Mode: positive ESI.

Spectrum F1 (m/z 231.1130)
{"m_z": [74.0239, 130.0654, 144.0810, 146.0603, 154.0652, 158.0965, 159.0997, 168.0809, 168.1384, 188.0709, 189.0741, 214.0865, 215.0897, 231.1128], "intensity": [55, 161, 81, 111, 59, 1000, 114, 161, 44, 284, 32, 266, 50, 182], "label": ["C2H4NO2+", "C9H8N+ indolylmethyl (quinolinium)", "C10H10N+", "C9H8NO+", "C11H8N+", "C11H12N+", "", "C12H10N+", "", "C11H10NO2+", "", "C13H12NO2+", "", "C13H15N2O2+ (precursor)"]}
Call: Neutral formula C13H14N2O2 ([M+H]+); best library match Tetrahydroharman-3-carboxylic acid, SMILES c12ccccc1c1c([nH]2)C(C)NC(C(=O)O)C1. Stereochemistry is not determined. Compound class: Harmala alkaloids. Retention time: 2.3 min.

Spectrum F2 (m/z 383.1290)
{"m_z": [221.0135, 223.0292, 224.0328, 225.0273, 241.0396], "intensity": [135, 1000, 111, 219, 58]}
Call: No annotation. Retention time: 1.4 min.

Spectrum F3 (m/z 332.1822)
{"m_z": [70.0654, 72.0810, 84.0445, 84.0810, 86.0965, 99.9805, 102.0551, 115.0870, 118.0864, 127.8606, 129.1024, 132.1022, 155.0818, 158.1560, 169.0972, 173.0924, 175.0869, 185.0539, 187.1080, 189.1241, 195.8533, 201.0872, 215.1030, 215.1392, 221.0922, 233.1130, 296.1317, 326.0301], "intensity": [67, 1000, 75, 90, 332, 56, 277, 51, 80, 48, 53, 131, 161, 59, 79, 552, 168, 84, 415, 66, 57, 304, 274, 78, 166, 170, 56, 55], "label": ["C4H8N+", "C4H10N+", "C4H6NO+", "C5H10N+", "C5H12N+", "", "C4H8NO2+", "C5H11N2O+", "C5H12NO2+", "", "C6H13N2O+", "C6H14NO2+", "C7H11N2O2+", "", "C8H13N2O2+", "C7H13N2O3+", "C10H11N2O+", "", "C8H15N2O3+", "C8H17N2O3+", "", "C8H13N2O4+", "C9H15N2O4+", "C10H19N2O3+", "C11H13N2O3+", "C9H17N2O5+", "", ""]}
Call: Ion C14H26N3O6+, likely [M+H]+ of C14H25N3O6; structure open. Estimated probability 0.97. Retention time: 1.2 min.

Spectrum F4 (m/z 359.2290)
{"m_z": [50.9243, 65.0432, 69.0701, 70.0654, 72.0810, 83.0605, 84.0444, 86.0966, 116.0708, 118.0864, 119.0899, 129.0659, 169.1340, 181.0717, 194.2499, 196.1448, 197.1289, 199.1808, 214.1554, 215.1393, 224.1398, 227.1742, 239.0217, 241.2315, 242.1498, 264.0898, 304.8380, 341.2187], "intensity": [52, 56, 57, 198, 806, 157, 204, 1000, 273, 893, 90, 475, 76, 102, 73, 902, 910, 203, 381, 86, 347, 72, 85, 83, 210, 66, 69, 330], "label": ["", "", "C5H9+", "C4H8N+", "C4H10N+", "C4H7N2+", "C4H6NO+", "C5H12N+", "C5H10NO2+", "C5H12NO2+", "", "C5H9N2O2+", "C9H17N2O+", "C7H9N4O2+", "", "C10H18N3O+", "C10H17N2O2+", "C11H23N2O+", "C10H20N3O2+", "C10H19N2O3+", "C11H18N3O2+", "", "", "", "C11H20N3O3+", "", "", "C16H29N4O4+"]}
Call: Ion C16H31N4O5+, likely [M+H]+ of C16H30N4O5; structure open. Estimated probability 0.98. Retention time: 1.8 min.
Possible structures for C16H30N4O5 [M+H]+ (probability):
Gln-Leu-Val, CC(C)CC(NC(=O)C(N)CCC(N)=O)C(=O)NC(C(=O)O)C(C)C (12%)
Gln-Ile-Val, CCC(C)C(NC(=O)C(N)CCC(N)=O)C(=O)NC(C(=O)O)C(C)C (8%)
something else (80%)

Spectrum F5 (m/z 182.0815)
{"m_z": [72.9374, 90.9477, 113.9639, 131.9745, 136.0761, 137.0793, 141.9588, 159.9692, 164.0707, 165.0741], "intensity": [80, 32, 619, 107, 785, 74, 165, 75, 1000, 100], "label": ["", "", "", "", "C8H10NO+", "", "", "", "C9H10NO2+", ""]}
Call: Composition C9H12NO3+; not identified further. Possibly formed in the source. Estimated probability 0.99. Retention time: 2.7 min.

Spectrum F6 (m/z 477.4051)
{"m_z": [69.0702, 72.0810, 81.0700, 84.0809, 85.0285, 86.0965, 87.0998, 95.0855, 100.0757, 103.1231, 107.0857, 119.0859, 147.1170, 149.1326, 168.1385, 175.1486, 180.1020, 201.1642, 202.0845, 215.1799, 408.3266, 425.3534, 441.3836, 442.3872, 443.3641, 459.3943, 460.3964, 477.4051], "intensity": [37, 155, 40, 61, 146, 1000, 61, 36, 37, 185, 51, 36, 34, 34, 37, 37, 107, 39, 35, 39, 44, 58, 231, 52, 45, 214, 57, 964], "label": ["C5H9+", "", "C6H9+", "C5H10N+", "", "C5H12N+", "", "C7H11+", "C5H10NO+", "C5H15N2+", "C8H11+", "C9H11+", "C11H15+", "C11H17+", "C10H18NO+", "C13H19+", "", "C15H21+", "", "C16H23+", "", "", "C29H49N2O+", "", "", "C29H51N2O2+", "", "C29H53N2O3+ (precursor)"]}
Call: Level 3: C29H52N2O3 | [M+H]+ | CC(CCC(=O)NCCCCCN)C1CCC2C3C(O)CC4CC(O)CCC4(C)C3CCC12C or isomer. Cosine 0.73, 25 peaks. Retention time: 3.6 min.

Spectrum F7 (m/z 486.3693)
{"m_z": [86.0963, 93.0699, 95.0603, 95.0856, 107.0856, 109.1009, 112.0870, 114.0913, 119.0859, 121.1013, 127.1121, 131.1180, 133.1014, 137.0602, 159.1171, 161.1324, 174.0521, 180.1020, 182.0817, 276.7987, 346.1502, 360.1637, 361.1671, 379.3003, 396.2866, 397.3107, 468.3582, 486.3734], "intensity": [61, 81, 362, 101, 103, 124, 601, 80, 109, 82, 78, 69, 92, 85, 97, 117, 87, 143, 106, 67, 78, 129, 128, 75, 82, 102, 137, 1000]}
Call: Unknown. Retention time: 3.9 min.

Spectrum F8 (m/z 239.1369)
{"m_z": [61.9810, 70.0653, 84.9599, 86.0966, 89.0598, 108.9086, 109.1014, 125.0599, 126.0553, 133.0862, 152.0710, 164.0708, 192.0330, 194.0819, 195.1233, 216.9506, 222.0759, 239.1367], "intensity": [38, 40, 112, 56, 619, 41, 67, 68, 52, 206, 54, 47, 47, 96, 59, 102, 90, 1000], "label": ["", "C4H8N+", "", "C5H12N+", "C4H9O2+", "", "C8H13+", "C7H9O2+", "C6H8NO2+", "C6H13O3+", "C8H10NO2+", "", "", "", "", "", "", "C10H20N2NaO3+ (precursor)"]}
Call: Ion C10H20N2NaO3+, likely [M+Na]+ of C10H20N2O3; structure open. Class: Carboxylic acids and derivatives. This ion alone may not settle the call. Estimated probability 0.92. Retention time: 2.1 min.

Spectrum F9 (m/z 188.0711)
{"m_z": [55.9349, 62.0612, 72.0810, 73.0124, 74.0237, 84.0444, 86.0966, 88.9527, 90.9279, 93.0698, 100.0757, 109.0650, 111.0807, 113.0599, 118.0652, 119.9754, 121.9664, 125.0964, 129.0912, 132.1019, 144.0813, 144.9232, 146.0603, 147.0636, 153.0910, 163.9402, 170.0601, 188.0712], "intensity": [89, 40, 115, 41, 44, 73, 116, 55, 48, 66, 73, 76, 63, 76, 171, 67, 147, 97, 47, 53, 148, 49, 1000, 117, 79, 52, 63, 264], "label": ["", "", "", "", "C2H4NO2+", "C4H6NO+", "", "", "", "", "", "", "", "", "C8H8N+", "", "", "", "", "", "C10H10N+", "", "C9H8NO+", "", "", "", "C11H8NO+", "C11H10NO2+ (precursor)"]}
Call: Composition C11H10NO2+; not identified further. Estimated probability 0.99. Retention time: 1.3 min.

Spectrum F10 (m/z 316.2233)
{"m_z": [60.0448, 60.0812, 70.0654, 81.0700, 85.0285, 86.0965, 87.0553, 87.0999, 102.0549, 109.0648, 116.0708, 117.0740, 127.0755, 137.0599, 139.1784, 154.0581, 155.0704, 173.0809, 173.1288, 188.0685, 197.1289, 199.1810, 201.1236, 203.1393, 211.0971, 227.1751, 239.0909, 290.1603], "intensity": [63, 99, 176, 114, 538, 1000, 45, 55, 34, 117, 779, 54, 69, 255, 34, 34, 168, 68, 439, 63, 101, 225, 75, 111, 37, 77, 40, 34], "label": ["C2H6NO+", "C3H10N+", "C4H8N+", "C6H9+", "C4H5O2+", "C5H12N+", "C3H7N2O+", "", "", "C7H9O+", "C5H10NO2+", "", "C7H11O2+", "C8H9O2+", "", "", "C8H11O3+", "C8H13O4+", "C8H17N2O2+", "", "C10H17N2O2+", "C11H23N2O+", "C9H17N2O3+", "C9H19N2O3+", "", "C12H23N2O2+", "", ""]}
Call: Ion C15H30N3O4+, likely [M+H]+ of C15H29N3O4; structure open. Estimated probability 0.97. Retention time: 1.7 min.

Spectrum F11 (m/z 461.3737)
{"m_z": [72.0810, 85.0285, 128.0708, 130.0501, 430.3315, 431.3348, 444.3473, 461.3736], "intensity": [151, 43, 90, 40, 1000, 148, 43, 217], "label": ["C4H10N+", "C4H5O2+", "C6H10NO2+", "", "C27H44NO3+", "", "C28H46NO3+", "C28H49N2O3+ (precursor)"]}
Call: Ion C28H49N2O3+, likely [M+H]+ of C28H48N2O3; structure open. Estimated probability 0.76. Retention time: 3.7 min.

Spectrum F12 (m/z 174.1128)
{"m_z": [69.0702, 86.0965, 87.0441, 87.0998, 97.0648, 106.9919, 125.0027, 128.1072, 129.1105, 132.1022, 132.9030, 156.1020, 158.0028, 174.1125], "intensity": [33, 1000, 39, 60, 46, 80, 99, 522, 54, 179, 48, 56, 37, 39], "label": ["", "C5H12N+", "", "", "C6H9O+", "", "", "C7H14NO+", "", "C6H14NO2+", "", "C8H14NO2+", "", "C8H16NO3+ (precursor)"]}
Call: Ion C8H16NO3+, likely [M+H]+ of C8H15NO3; structure open. Class: Carboxylic acids and derivatives. Estimated probability 0.99. Retention time: 2.3 min.
Possible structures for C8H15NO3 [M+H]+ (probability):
N-acetyl-l-leucine, CC(=O)NC(CC(C)C)C(=O)O (44%)
N-Acetyl-allo-isoleucine, CCC(C)C(NC(C)=O)C(=O)O (7%)
N-acetyl-d-norleucine, CCCCC(NC(C)=O)C(=O)O (6%)
something else (43%)

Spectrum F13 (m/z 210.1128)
{"m_z": [67.0546, 93.0699, 95.0856, 123.0806, 124.0759, 125.0793, 126.0916, 131.0859, 133.1014, 149.0962, 151.1118, 164.1071, 165.0912, 165.1104, 168.1022, 192.1022, 193.1055, 193.1228, 210.1126], "intensity": [64, 34, 104, 59, 1000, 81, 38, 41, 50, 37, 36, 465, 70, 50, 40, 414, 45, 32, 352], "label": ["C5H7+", "", "C7H11+", "C8H11O+", "C7H10NO+", "", "", "C10H11+", "C10H13+", "", "", "C10H14NO+", "C10H13O2+", "", "C9H14NO2+", "C11H14NO2+", "", "", "C11H16NO3+ (precursor)"]}
Call: Ion C11H16NO3+, likely [M+H]+ of C11H15NO3; structure open. Estimated probability 0.76. Retention time: 2.7 min.

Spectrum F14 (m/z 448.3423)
{"m_z": [81.0337, 110.0714, 128.0709, 156.0770, 161.1327, 257.0809, 273.2211, 274.2247, 430.3317, 431.3350], "intensity": [34, 42, 226, 31, 39, 32, 65, 40, 1000, 336], "label": ["", "", "C6H10NO2+", "", "", "", "C19H29O+", "", "C27H44NO3+", ""]}
Call: Composition C27H46NO4+; not identified further. Class: Steroids and steroid derivatives. Estimated probability 1.00. Retention time: 3.5 min.

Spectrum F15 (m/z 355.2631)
{"m_z": [62.0604, 67.0545, 79.0544, 81.0700, 85.0284, 90.9766, 93.0699, 95.0855, 105.0700, 107.0857, 109.1013, 119.0857, 121.1013, 133.1013, 135.1171, 145.1014, 147.1170, 149.1326, 153.1274, 159.1169, 161.1326, 173.1327, 187.1484, 199.1484, 213.1639, 241.1953, 338.2695, 355.2633], "intensity": [67, 77, 68, 181, 72, 68, 157, 135, 118, 220, 98, 107, 125, 93, 122, 90, 162, 64, 232, 171, 117, 71, 67, 76, 162, 120, 113, 1000], "label": ["", "C5H7+", "C6H7+", "C6H9+", "C4H5O2+", "", "C7H9+", "C7H11+", "C8H9+", "C8H11+", "C8H13+", "C9H11+", "C9H13+", "C10H13+", "C10H15+", "C11H13+", "C11H15+", "C11H17+", "C10H17O+", "C12H15+", "C12H17+", "C13H17+", "C14H19+", "C15H19+", "C16H21+", "C18H25+", "", "C24H35O2+ (precursor)"]}
Call: Composition C24H35O2+; not identified further. Class: Steroids and steroid derivatives. Possibly formed in the source. Estimated probability 0.93. Retention time: 3.8 min.

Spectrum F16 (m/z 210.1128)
{"m_z": [95.0855, 123.0807, 124.0760, 125.0793, 164.1072, 165.0912, 168.1022, 192.1022, 210.1127], "intensity": [46, 60, 1000, 69, 203, 72, 37, 122, 345], "label": ["C7H11+", "C8H11O+", "C7H10NO+", "", "C10H14NO+", "C10H13O2+", "", "C11H14NO2+", "C11H16NO3+ (precursor)"]}
Call: Ion C11H16NO3+, likely [M+H]+ of C11H15NO3; structure open. Estimated probability 0.79. Retention time: 2.9 min.

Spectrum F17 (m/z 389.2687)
{"m_z": [57.0704, 71.0858, 81.0700, 95.0856, 105.0700, 107.0857, 109.0646, 109.1012, 119.0857, 145.1014, 147.1170, 149.0235, 159.1172, 161.1325, 167.0338, 177.0914, 199.1486, 227.1425, 245.1536, 261.1852, 335.2368, 337.2526, 353.2477, 354.2512, 355.2629, 371.2580, 373.2739, 389.2686], "intensity": [138, 144, 90, 90, 78, 69, 59, 73, 76, 104, 80, 1000, 122, 53, 96, 84, 67, 73, 61, 55, 104, 70, 262, 107, 260, 197, 83, 92], "label": ["C4H9+", "C5H11+", "C6H9+", "C7H11+", "C8H9+", "C8H11+", "C7H9O+", "C8H13+", "C9H11+", "C11H13+", "C11H15+", "C8H5O3+", "C12H15+", "C12H17+", "C8H7O4+", "C11H13O2+", "C15H19+", "C16H19O+", "C16H21O2+", "C17H25O2+", "C24H31O+", "", "C24H33O2+", "", "", "C24H35O3+", "", "C24H37O4+ (precursor)"]}
Call: Composition C24H37O4+; not identified further. Estimated probability 1.00. Retention time: 3.8 min.

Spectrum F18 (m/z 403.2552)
{"m_z": [70.0654, 72.0810, 74.0605, 84.0446, 84.0810, 86.0965, 87.0443, 87.1000, 100.0757, 116.0707, 129.1025, 145.0975, 155.0815, 173.0919, 187.1448, 197.1292, 215.1394, 231.1702, 268.1660], "intensity": [139, 185, 34, 35, 46, 1000, 42, 49, 38, 85, 31, 65, 96, 76, 53, 42, 56, 253, 150], "label": ["C4H8N+", "C4H10N+", "", "", "C5H10N+", "C5H12N+", "C4H7O2+", "", "", "C5H10NO2+", "", "C6H13N2O2+", "C7H11N2O2+", "C7H13N2O3+", "C9H19N2O2+", "C10H17N2O2+", "C10H19N2O3+", "C11H23N2O3+", "C13H22N3O3+"]}
Call: Ion C18H35N4O6+, likely [M+H]+ of C18H34N4O6; structure open. Estimated probability 0.96. Retention time: 2.3 min.

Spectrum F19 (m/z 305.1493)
{"m_z": [70.0654, 72.0810, 81.0336, 84.0810, 86.0965, 90.9766, 99.0441, 112.0871, 113.0601, 124.0759, 125.0796, 136.0760, 137.0599, 138.0915, 139.0392, 144.0813, 146.0271, 146.0964, 160.0758, 164.0705, 165.0743, 177.0547, 180.1021, 181.1052, 182.0817, 186.0910, 191.0818, 203.0711], "intensity": [295, 113, 106, 116, 198, 106, 83, 168, 73, 153, 99, 237, 125, 130, 126, 77, 123, 93, 155, 995, 150, 127, 1000, 468, 445, 73, 189, 122], "label": ["C4H8N+", "C4H10N+", "C5H5O+", "C5H10N+", "C5H12N+", "", "C5H7O2+", "", "C6H9O2+", "C7H10NO+", "", "C8H10NO+", "C8H9O2+", "C8H12NO+", "C7H7O3+", "C10H10N+", "", "C10H12N+", "C10H10NO+", "C9H10NO2+", "", "C10H9O3+", "C10H14NO2+", "", "C9H12NO3+", "C12H12NO+", "C10H11N2O2+", "C12H11O3+"]}
Call: Composition C16H21N2O4+; not identified further. Estimated probability 0.99. Retention time: 2.7 min.

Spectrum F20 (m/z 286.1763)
{"m_z": [62.0423, 64.0089, 70.0654, 72.0812, 74.0494, 84.0810, 85.0284, 85.0649, 86.0965, 116.0709, 118.0323, 127.0868, 155.0816, 169.0610, 173.0925, 208.8837, 230.8696, 233.2624, 235.0604, 264.8728, 270.0761, 286.1764], "intensity": [55, 50, 1000, 73, 48, 61, 57, 150, 177, 143, 55, 455, 229, 188, 132, 114, 65, 53, 73, 100, 80, 179], "label": ["", "", "C4H8N+", "C4H10N+", "", "C5H10N+", "C4H5O2+", "C5H9O+", "C5H12N+", "C5H10NO2+", "", "C6H11N2O+", "C7H11N2O2+", "C7H9N2O3+", "C7H13N2O3+", "", "", "", "", "", "", "C13H24N3O4+ (precursor)"]}
Call: Ion C13H24N3O4+, likely [M+H]+ of C13H23N3O4; structure open. Estimated probability 0.94. Retention time: 1.5 min.
Possible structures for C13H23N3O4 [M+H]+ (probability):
Gly-Pro-Ile, CCC(C)C(NC(=O)C1CCCN1C(=O)CN)C(=O)O (15%)
Gly-Pro-Leu, CC(C)CC(NC(=O)C1CCCN1C(=O)CN)C(=O)O (10%)
something else (75%)

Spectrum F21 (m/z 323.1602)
{"m_z": [72.0810, 86.0966, 120.0810, 131.0816, 144.0811, 145.0844, 159.0276, 174.0757, 180.0485, 185.1076, 220.8843, 244.1333, 247.0989, 256.7311, 258.1125, 288.1238, 301.3400, 305.1491, 306.6768, 323.1596], "intensity": [90, 78, 174, 67, 1000, 108, 59, 61, 53, 195, 51, 79, 52, 54, 75, 138, 62, 133, 65, 125], "label": ["C4H10N+", "C5H12N+", "C8H10N+", "C5H11N2O2+", "C10H10N+", "", "", "C7H12NO4+", "", "C12H13N2+", "", "C15H18NO2+", "", "", "C15H16NO3+", "C16H18NO4+", "", "C16H21N2O4+", "", "C16H23N2O5+ (precursor)"]}
Call: Ion C16H23N2O5+, likely [M+H]+ of C16H22N2O5; structure open. Estimated probability 0.92. Retention time: 1.5 min.

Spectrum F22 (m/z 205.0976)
{"m_z": [90.9767, 118.0654, 128.9510, 132.0811, 144.0810, 146.0603, 147.0636, 148.1123, 159.0919, 170.0603, 188.0710, 189.0743, 190.1229], "intensity": [48, 67, 42, 43, 127, 846, 104, 54, 83, 55, 1000, 146, 43], "label": ["", "C8H8N+", "", "C9H10N+", "C10H10N+", "C9H8NO+", "", "", "C10H11N2+", "C11H8NO+", "C11H10NO2+", "", ""]}
Call: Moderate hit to Tryptophan, NC(Cc1c[nH]c2ccccc12)C(=O)O; C11H12N2O2 as [M+H]+. The formula is firmer than the structure. Ambiguous: O=C(O)CNCc1c[nH]c2ccccc12 fits too. (Organoheterocyclic compounds > Indoles and derivatives). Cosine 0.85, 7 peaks. Retention time: 1.2 min.

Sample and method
Organism or sample type: Homo sapiens
Acquired on: Q Exactive
Preparation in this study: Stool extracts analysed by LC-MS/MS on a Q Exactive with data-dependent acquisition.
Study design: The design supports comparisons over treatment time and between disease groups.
Clinical group: ulcerative colitis
Material: feces
Time: week 2
Study: Untargeted Metabolomics Samples UCSD
